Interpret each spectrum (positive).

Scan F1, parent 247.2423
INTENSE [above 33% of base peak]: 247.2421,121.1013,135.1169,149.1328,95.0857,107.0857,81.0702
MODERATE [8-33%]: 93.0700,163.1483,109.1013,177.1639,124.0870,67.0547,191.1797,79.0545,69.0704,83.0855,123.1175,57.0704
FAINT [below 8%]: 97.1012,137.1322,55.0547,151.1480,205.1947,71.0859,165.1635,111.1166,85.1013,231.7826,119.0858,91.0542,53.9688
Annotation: Ion formula C18H31+; adduct and structure open. It comes off at 502 s.
Peak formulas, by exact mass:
  55.0547 C4H7+
  57.0704 C4H9+
  67.0547 C5H7+
  69.0704 C5H9+
  71.0859 C5H11+
  79.0545 C6H7+
  81.0702 C6H9+
  83.0855 C6H11+
  93.0700 C7H9+
  95.0857 C7H11+
  97.1012 C7H13+
  107.0857 C8H11+
  109.1013 C8H13+
  121.1013 C9H13+
  123.1175 C9H15+
  135.1169 C10H15+
  137.1322 C10H17+
  149.1328 C11H17+
  151.1480 C11H19+
  163.1483 C12H19+
  177.1639 C13H21+
  191.1797 C14H23+
  205.1947 C15H25+
  247.2421 C18H31+ precursor

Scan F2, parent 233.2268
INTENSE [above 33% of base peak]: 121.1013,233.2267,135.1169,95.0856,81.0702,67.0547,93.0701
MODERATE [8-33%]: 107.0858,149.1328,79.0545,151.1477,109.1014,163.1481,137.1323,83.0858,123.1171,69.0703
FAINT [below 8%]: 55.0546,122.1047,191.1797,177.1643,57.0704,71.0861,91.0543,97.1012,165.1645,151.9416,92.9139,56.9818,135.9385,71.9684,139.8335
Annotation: Ion formula C17H29+; adduct and structure open. It comes off at 474 s.
Peak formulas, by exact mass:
  55.0546 C4H7+
  67.0547 C5H7+
  69.0703 C5H9+
  79.0545 C6H7+
  81.0702 C6H9+
  83.0858 C6H11+
  93.0701 C7H9+
  95.0856 C7H11+
  107.0858 C8H11+
  109.1014 C8H13+
  121.1013 C9H13+
  123.1171 C9H15+
  135.1169 C10H15+
  137.1323 C10H17+
  149.1328 C11H17+
  151.1477 C11H19+
  163.1481 C12H19+
  233.2267 C17H29+ precursor

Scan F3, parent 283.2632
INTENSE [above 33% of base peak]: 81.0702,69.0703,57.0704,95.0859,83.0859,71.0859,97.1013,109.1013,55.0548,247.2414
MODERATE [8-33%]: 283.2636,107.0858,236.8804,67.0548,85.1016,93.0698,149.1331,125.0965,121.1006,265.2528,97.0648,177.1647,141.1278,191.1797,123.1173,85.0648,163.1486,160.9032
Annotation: C18H35O2+; most likely C18H34O2 as [M+H]+. No structure assigned. It comes off at 502 s.
Peak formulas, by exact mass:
  55.0548 C4H7+
  57.0704 C4H9+
  67.0548 C5H7+
  69.0703 C5H9+
  71.0859 C5H11+
  81.0702 C6H9+
  83.0859 C6H11+
  85.0648 C5H9O+
  85.1016 C6H13+
  93.0698 C7H9+
  95.0859 C7H11+
  97.0648 C6H9O+
  97.1013 C7H13+
  107.0858 C8H11+
  109.1013 C8H13+
  121.1006 C9H13+
  123.1173 C9H15+
  125.0965 C8H13O+
  141.1278 C9H17O+
  149.1331 C11H17+
  247.2414 C18H31+
  265.2528 C18H33O+
  283.2636 C18H35O2+ precursor

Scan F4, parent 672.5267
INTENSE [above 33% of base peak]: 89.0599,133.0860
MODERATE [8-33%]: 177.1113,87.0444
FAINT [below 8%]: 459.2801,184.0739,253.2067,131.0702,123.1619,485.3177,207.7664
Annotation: C34H74NO11+; most likely C34H70O11 as [M+NH4]+. No structure assigned. It comes off at 460 s.
Candidates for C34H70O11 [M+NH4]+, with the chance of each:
  CCCCCCCCCCCCCCOCCOCCOCCOCCOCCOCCOCCOCCOCCOCCO (28%)
  CCCCCCCCCCCCC(C)OCCOCCOCCOCCOCCOCCOCCOCCOCCOCCO (in silico) (5%)
  something else (67%)
Peak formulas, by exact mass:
  87.0444 C4H7O2+
  89.0599 C4H9O2+
  133.0860 C6H13O3+
  459.2801 C20H43O11+

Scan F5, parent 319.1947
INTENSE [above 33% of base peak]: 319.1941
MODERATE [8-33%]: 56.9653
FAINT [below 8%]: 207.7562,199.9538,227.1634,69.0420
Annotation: Not annotated. It comes off at 476 s.

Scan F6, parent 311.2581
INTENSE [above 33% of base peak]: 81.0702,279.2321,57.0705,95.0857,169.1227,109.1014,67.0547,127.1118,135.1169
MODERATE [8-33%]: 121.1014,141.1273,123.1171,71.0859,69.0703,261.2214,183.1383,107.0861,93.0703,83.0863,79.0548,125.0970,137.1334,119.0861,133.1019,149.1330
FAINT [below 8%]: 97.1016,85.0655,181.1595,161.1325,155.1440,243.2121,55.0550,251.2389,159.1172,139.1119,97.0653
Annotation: Ion formula C19H35O3+; adduct and structure open. It comes off at 470 s.
Peak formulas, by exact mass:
  55.0550 C4H7+
  57.0705 C4H9+
  67.0547 C5H7+
  69.0703 C5H9+
  71.0859 C5H11+
  79.0548 C6H7+
  81.0702 C6H9+
  83.0863 C6H11+
  85.0655 C5H9O+
  93.0703 C7H9+
  95.0857 C7H11+
  97.0653 C6H9O+
  97.1016 C7H13+
  107.0861 C8H11+
  109.1014 C8H13+
  119.0861 C9H11+
  121.1014 C9H13+
  123.1171 C9H15+
  125.0970 C8H13O+
  127.1118 C8H15O+
  133.1019 C10H13+
  135.1169 C10H15+
  137.1334 C10H17+
  139.1119 C9H15O+
  141.1273 C9H17O+
  149.1330 C11H17+
  155.1440 C10H19O+
  159.1172 C12H15+
  161.1325 C12H17+
  169.1227 C10H17O2+
  181.1595 C12H21O+
  183.1383 C11H19O2+
  261.2214 C18H29O+
  279.2321 C18H31O2+

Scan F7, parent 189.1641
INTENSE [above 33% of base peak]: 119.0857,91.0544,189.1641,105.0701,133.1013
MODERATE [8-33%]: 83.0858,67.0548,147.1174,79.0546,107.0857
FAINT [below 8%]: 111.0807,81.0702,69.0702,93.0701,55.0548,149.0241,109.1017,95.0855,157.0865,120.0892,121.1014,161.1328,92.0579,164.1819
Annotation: Ion formula C14H21+; adduct and structure open. It comes off at 467 s.
Candidates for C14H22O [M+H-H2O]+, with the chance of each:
  C=CC=CC=CC=CC(O)CCCCC (in silico) (5%)
  something else (95%)
Peak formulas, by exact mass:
  67.0548 C5H7+
  69.0702 C5H9+
  79.0546 C6H7+
  81.0702 C6H9+
  83.0858 C6H11+
  91.0544 C7H7+
  93.0701 C7H9+
  105.0701 C8H9+
  107.0857 C8H11+
  119.0857 C9H11+
  133.1013 C10H13+
  147.1174 C11H15+
  189.1641 C14H21+ precursor

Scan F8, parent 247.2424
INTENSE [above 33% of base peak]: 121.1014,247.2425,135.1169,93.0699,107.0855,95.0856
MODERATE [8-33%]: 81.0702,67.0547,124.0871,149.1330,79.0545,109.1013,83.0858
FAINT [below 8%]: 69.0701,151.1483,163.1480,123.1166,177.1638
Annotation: Ion formula C18H31+; adduct and structure open. It comes off at 468 s.
Peak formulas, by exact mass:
  67.0547 C5H7+
  69.0701 C5H9+
  79.0545 C6H7+
  81.0702 C6H9+
  83.0858 C6H11+
  93.0699 C7H9+
  95.0856 C7H11+
  107.0855 C8H11+
  109.1013 C8H13+
  121.1014 C9H13+
  135.1169 C10H15+
  149.1330 C11H17+
  151.1483 C11H19+
  163.1480 C12H19+
  247.2425 C18H31+ precursor

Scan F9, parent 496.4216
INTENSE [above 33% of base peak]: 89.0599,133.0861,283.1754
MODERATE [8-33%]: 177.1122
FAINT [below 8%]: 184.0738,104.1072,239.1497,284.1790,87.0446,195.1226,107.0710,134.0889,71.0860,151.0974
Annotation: C26H58NO7+; most likely C26H54O7 as [M+NH4]+. No structure assigned. It comes off at 468 s.
Candidates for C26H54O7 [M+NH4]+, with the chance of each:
  3,6,9,12,15,18-Hexaoxadotriacontan-1-ol, CCCCCCCCCCCCCCOCCOCCOCCOCCOCCOCCO (30%)
  CCCCCCCCCCCCC(C)OCCOCCOCCOCCOCCOCCO (in silico) (7%)
  something else (63%)
Peak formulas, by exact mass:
  283.1754 C12H27O7+

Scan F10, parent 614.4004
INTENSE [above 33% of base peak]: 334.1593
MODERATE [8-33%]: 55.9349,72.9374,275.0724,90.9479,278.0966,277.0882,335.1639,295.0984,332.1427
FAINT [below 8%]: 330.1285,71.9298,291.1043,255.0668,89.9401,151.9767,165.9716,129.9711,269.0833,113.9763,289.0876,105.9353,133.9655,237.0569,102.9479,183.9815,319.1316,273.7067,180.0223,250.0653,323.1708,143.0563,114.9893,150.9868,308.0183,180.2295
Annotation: No confident match or formula. It comes off at 475 s.

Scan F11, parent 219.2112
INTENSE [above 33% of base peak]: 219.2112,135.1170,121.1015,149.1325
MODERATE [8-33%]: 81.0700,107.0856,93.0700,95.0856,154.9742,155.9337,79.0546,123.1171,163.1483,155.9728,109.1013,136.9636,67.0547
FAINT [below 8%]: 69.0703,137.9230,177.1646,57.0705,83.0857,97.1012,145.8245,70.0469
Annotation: Ion formula C16H27+; adduct and structure open. It comes off at 526 s.
Peak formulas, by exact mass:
  57.0705 C4H9+
  67.0547 C5H7+
  69.0703 C5H9+
  79.0546 C6H7+
  81.0700 C6H9+
  83.0857 C6H11+
  93.0700 C7H9+
  95.0856 C7H11+
  97.1012 C7H13+
  107.0856 C8H11+
  109.1013 C8H13+
  121.1015 C9H13+
  123.1171 C9H15+
  135.1170 C10H15+
  149.1325 C11H17+
  163.1483 C12H19+
  177.1646 C13H21+
  219.2112 C16H27+ precursor

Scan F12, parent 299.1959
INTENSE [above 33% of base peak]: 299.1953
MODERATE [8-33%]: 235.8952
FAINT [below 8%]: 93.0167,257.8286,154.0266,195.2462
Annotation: No annotation. It comes off at 463 s.

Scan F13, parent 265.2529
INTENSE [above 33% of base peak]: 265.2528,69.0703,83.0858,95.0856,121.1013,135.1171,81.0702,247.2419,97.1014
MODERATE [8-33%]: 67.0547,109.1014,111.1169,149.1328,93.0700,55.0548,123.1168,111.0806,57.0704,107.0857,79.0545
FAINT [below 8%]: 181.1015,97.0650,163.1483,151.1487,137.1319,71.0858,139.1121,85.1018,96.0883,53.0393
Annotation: Ion formula C18H33O+; adduct and structure open. It comes off at 467 s.
Peak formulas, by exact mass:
  55.0548 C4H7+
  57.0704 C4H9+
  67.0547 C5H7+
  69.0703 C5H9+
  71.0858 C5H11+
  79.0545 C6H7+
  81.0702 C6H9+
  83.0858 C6H11+
  85.1018 C6H13+
  93.0700 C7H9+
  95.0856 C7H11+
  97.0650 C6H9O+
  97.1014 C7H13+
  107.0857 C8H11+
  109.1014 C8H13+
  111.0806 C7H11O+
  111.1169 C8H15+
  121.1013 C9H13+
  123.1168 C9H15+
  135.1171 C10H15+
  137.1319 C10H17+
  139.1121 C9H15O+
  149.1328 C11H17+
  151.1487 C11H19+
  163.1483 C12H19+
  247.2419 C18H31+
  265.2528 C18H33O+ precursor

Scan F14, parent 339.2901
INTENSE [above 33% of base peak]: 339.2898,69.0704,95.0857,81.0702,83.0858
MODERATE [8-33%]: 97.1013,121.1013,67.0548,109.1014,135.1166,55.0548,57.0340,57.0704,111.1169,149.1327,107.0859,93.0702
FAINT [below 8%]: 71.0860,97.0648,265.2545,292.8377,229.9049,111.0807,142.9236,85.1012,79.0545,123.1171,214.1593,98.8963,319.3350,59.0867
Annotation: Ion formula C21H39O3+; adduct and structure open. It comes off at 467 s.
Peak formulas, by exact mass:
  55.0548 C4H7+
  57.0340 C3H5O+
  57.0704 C4H9+
  67.0548 C5H7+
  69.0704 C5H9+
  71.0860 C5H11+
  79.0545 C6H7+
  81.0702 C6H9+
  83.0858 C6H11+
  85.1012 C6H13+
  93.0702 C7H9+
  95.0857 C7H11+
  97.0648 C6H9O+
  97.1013 C7H13+
  107.0859 C8H11+
  109.1014 C8H13+
  111.0807 C7H11O+
  111.1169 C8H15+
  121.1013 C9H13+
  123.1171 C9H15+
  135.1166 C10H15+
  149.1327 C11H17+
  339.2898 C21H39O3+ precursor

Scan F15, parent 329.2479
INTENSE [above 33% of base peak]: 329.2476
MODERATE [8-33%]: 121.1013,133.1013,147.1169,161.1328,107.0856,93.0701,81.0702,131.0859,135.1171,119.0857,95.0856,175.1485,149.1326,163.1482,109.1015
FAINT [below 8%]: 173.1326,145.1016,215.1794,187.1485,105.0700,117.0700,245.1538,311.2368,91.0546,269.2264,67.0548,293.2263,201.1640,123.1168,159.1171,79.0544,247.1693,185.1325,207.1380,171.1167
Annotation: Ion formula C22H33O2+; adduct and structure open. It comes off at 466 s.
Peak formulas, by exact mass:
  67.0548 C5H7+
  79.0544 C6H7+
  81.0702 C6H9+
  91.0546 C7H7+
  93.0701 C7H9+
  95.0856 C7H11+
  105.0700 C8H9+
  107.0856 C8H11+
  109.1015 C8H13+
  117.0700 C9H9+
  119.0857 C9H11+
  121.1013 C9H13+
  123.1168 C9H15+
  131.0859 C10H11+
  133.1013 C10H13+
  135.1171 C10H15+
  145.1016 C11H13+
  147.1169 C11H15+
  149.1326 C11H17+
  159.1171 C12H15+
  161.1328 C12H17+
  163.1482 C12H19+
  171.1167 C13H15+
  173.1326 C13H17+
  175.1485 C13H19+
  185.1325 C14H17+
  187.1485 C14H19+
  201.1640 C15H21+
  207.1380 C13H19O2+
  215.1794 C16H23+
  245.1538 C16H21O2+
  247.1693 C16H23O2+
  269.2264 C20H29+
  293.2263 C22H29+
  311.2368 C22H31O+
  329.2476 C22H33O2+ precursor

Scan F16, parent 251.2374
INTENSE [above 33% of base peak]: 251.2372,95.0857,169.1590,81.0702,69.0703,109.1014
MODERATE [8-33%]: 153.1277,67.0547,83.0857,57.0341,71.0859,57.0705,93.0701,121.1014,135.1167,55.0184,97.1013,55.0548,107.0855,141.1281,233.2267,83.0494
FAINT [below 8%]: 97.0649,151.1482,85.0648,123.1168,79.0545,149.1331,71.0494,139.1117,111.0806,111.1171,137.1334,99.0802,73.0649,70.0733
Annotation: C17H31O+; most likely C17H30O as [M+H]+. No structure assigned. It comes off at 473 s.
Candidates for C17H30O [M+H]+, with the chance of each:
  CCCCCCCCC(=O)C=CC1CCCCC1 (in silico) (11%)
  something else (89%)
Peak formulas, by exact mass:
  55.0184 C3H3O+
  55.0548 C4H7+
  57.0341 C3H5O+
  57.0705 C4H9+
  67.0547 C5H7+
  69.0703 C5H9+
  71.0494 C4H7O+
  71.0859 C5H11+
  79.0545 C6H7+
  81.0702 C6H9+
  83.0494 C5H7O+
  83.0857 C6H11+
  85.0648 C5H9O+
  93.0701 C7H9+
  95.0857 C7H11+
  97.0649 C6H9O+
  97.1013 C7H13+
  107.0855 C8H11+
  109.1014 C8H13+
  121.1014 C9H13+
  123.1168 C9H15+
  135.1167 C10H15+
  141.1281 C9H17O+
  149.1331 C11H17+
  151.1482 C11H19+
  153.1277 C10H17O+
  169.1590 C11H21O+
  233.2267 C17H29+
  251.2372 C17H31O+ precursor

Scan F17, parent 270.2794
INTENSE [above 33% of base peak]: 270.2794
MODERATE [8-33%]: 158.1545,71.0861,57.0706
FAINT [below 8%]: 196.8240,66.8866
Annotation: C17H36NO+; most likely C17H35NO as [M+H]+. No structure assigned. It comes off at 473 s.
Candidates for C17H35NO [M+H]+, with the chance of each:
  N,N-bis(2-ethylhexyl)formamide, CCCCC(CC)CN(C=O)CC(CC)CCCC (28%)
  N,N-dioctylformamide, CCCCCCCCN(C=O)CCCCCCCC (6%)
  N-octylnonanamide, CCCCCCCCNC(=O)CCCCCCCC (4%)
  something else (62%)
Peak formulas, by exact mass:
  57.0706 C4H9+
  71.0861 C5H11+
  158.1545 C9H20NO+
  270.2794 C17H36NO+ precursor

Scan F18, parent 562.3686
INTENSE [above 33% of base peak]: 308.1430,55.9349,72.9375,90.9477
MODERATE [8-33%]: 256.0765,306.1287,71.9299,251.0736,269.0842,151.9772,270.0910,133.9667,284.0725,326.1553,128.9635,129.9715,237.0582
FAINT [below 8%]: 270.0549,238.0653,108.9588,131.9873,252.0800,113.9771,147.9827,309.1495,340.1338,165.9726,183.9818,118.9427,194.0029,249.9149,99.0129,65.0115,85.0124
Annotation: No annotation. It comes off at 463 s.

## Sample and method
Organism: Mus musculus
Acquired on: Q Exactive
Method: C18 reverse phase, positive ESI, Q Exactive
Material: kidney
Extract: methanol-water (1:1)
Sex: female
Project: ABX 3D Mouse Plates 17-21
Tags: Antibiotics, mouse models
